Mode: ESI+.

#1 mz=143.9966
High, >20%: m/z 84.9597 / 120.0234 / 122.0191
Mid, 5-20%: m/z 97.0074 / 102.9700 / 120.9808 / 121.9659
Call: No annotation. tR 105 s.

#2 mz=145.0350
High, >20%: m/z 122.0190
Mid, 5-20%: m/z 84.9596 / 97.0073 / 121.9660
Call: No annotation. tR 109 s.

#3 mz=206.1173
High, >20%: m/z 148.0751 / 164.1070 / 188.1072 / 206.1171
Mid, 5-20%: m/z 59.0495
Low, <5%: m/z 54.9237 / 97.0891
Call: C12H16NO2+; most likely C12H15NO2 as [M+H]+. No structure assigned. Estimated probability 0.88. tR 114 s.
Annotated peaks: 206.1171 = C12H16NO2+ precursor; 188.1072 = C12H14NO+ (H2O lost); 164.1070 = C10H14NO+ (C2H2O lost); 148.0751 = C9H10NO+ (C3H6O lost); 59.0495 = C3H7O+ (C9H9NO lost)
Chance of each structure for C12H15NO2 [M+H]+: 4-(4-methoxyanilino)pent-3-en-2-one, COc1ccc(NC(C)=CC(C)=O)cc1 (19%); none of these (81%)

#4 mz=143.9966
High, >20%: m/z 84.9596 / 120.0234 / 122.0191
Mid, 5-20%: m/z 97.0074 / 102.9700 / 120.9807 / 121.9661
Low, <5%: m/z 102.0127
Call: Unassigned. tR 115 s.

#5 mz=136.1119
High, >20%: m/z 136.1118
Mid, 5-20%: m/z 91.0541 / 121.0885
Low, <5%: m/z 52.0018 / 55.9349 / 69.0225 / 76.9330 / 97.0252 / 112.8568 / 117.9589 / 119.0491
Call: The ion is C9H14N+. Estimated probability 1.00. tR 116 s.
Annotated peaks: 136.1118 = C9H14N+ precursor; 121.0885 = C8H11N+•; 91.0541 = C7H7+ (C2H7N lost)

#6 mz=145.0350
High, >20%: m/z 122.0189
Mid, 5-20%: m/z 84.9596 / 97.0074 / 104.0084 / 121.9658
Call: Unassigned. tR 122 s.

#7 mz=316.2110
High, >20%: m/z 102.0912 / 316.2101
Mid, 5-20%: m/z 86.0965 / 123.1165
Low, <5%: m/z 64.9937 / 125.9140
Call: C16H30NO5+; most likely C16H29NO5 as [M+H]+. No structure assigned. Class: Fatty Acyls. Estimated probability 0.94. tR 125 s.
Annotated peaks: 316.2101 = C16H30NO5+ precursor; 123.1165 = C9H15+ (C7H15NO5 lost); 102.0912 = C5H12NO+; 86.0965 = C5H12N+
Chance of each structure for C16H29NO5 [M+H]+: COC(=O)CCC(=O)OCCN1C(C)(C)CC(O)CC1(C)C (10%); CC1(C)CC(OC(=O)CCCC(=O)O)CC(C)(C)N1CCO (in silico) (4%); COC(=O)CCC(=O)OC1CC(C)(C)N(CCO)C(C)(C)C1 (in silico) (4%); none of these (82%)

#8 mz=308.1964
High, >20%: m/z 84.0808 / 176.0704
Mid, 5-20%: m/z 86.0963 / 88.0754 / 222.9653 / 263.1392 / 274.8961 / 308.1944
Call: The ion is C16H26N3O3+. Estimated probability 0.98. tR 125 s.
Annotated peaks: 308.1944 = C16H26N3O3+ precursor; 263.1392 = C14H19N2O3+ (C2H7N lost); 176.0704 = C10H10NO2+ (C6H16N2O lost); 88.0754 = C4H10NO+; 86.0963 = C5H12N+; 84.0808 = C5H10N+

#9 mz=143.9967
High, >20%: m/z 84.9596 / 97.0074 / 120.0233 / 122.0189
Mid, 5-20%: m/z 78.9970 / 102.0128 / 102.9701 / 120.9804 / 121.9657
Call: Unknown. tR 126 s.

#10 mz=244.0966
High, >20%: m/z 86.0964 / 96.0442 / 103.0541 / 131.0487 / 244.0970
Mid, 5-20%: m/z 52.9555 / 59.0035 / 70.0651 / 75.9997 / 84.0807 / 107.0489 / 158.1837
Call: Tentative composition C14H14NO3+. Estimated probability 0.56. tR 132 s.
Annotated peaks: 244.0970 = C14H14NO3+ precursor; 131.0487 = C9H7O+ (C5H7NO2 lost); 107.0489 = C7H7O+ (C7H7NO2 lost); 103.0541 = C8H7+ (C6H7NO3 lost); 96.0442 = C5H6NO+ (C9H8O2 lost); 70.0651 = C4H8N+ (C10H6O3 lost)
Chance of each structure for C14H14NO3 [M]+: 2-(3-hydroxypyridin-1-ium-1-yl)-3-phenylpropanoate, O=C(O)C(Cc1ccccc1)[n+]1cccc(O)c1 (46%); none of these (54%)

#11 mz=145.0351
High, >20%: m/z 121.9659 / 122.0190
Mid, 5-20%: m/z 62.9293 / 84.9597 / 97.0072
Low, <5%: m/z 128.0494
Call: Unassigned. tR 135 s.

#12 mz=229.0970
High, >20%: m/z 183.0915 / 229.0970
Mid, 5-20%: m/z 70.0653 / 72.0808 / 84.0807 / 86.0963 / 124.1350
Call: Tentative composition C13H13N2O2+. Estimated probability 0.76. tR 137 s.
Annotated peaks: 229.0970 = C13H13N2O2+ precursor; 183.0915 = C12H11N2+ (CH2O2 lost); 70.0653 = C4H8N+ (C9H5NO2 lost)
Chance of each structure for C13H12N2O2 [M+H]+: CC1=NC(C(=O)O)Cc2c1[nH]c1ccccc21 (32%); none of these (68%)

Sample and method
Sample origin: Rattus
Mass spectrometer: Q Exactive
Study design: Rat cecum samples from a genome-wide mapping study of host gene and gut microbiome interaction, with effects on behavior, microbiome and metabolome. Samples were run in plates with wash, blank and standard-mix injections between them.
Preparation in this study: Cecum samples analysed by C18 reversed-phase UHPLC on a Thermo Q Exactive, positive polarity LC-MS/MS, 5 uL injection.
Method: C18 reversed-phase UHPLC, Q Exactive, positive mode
Material: cecum
Dataset: SEED - Rat Cecum
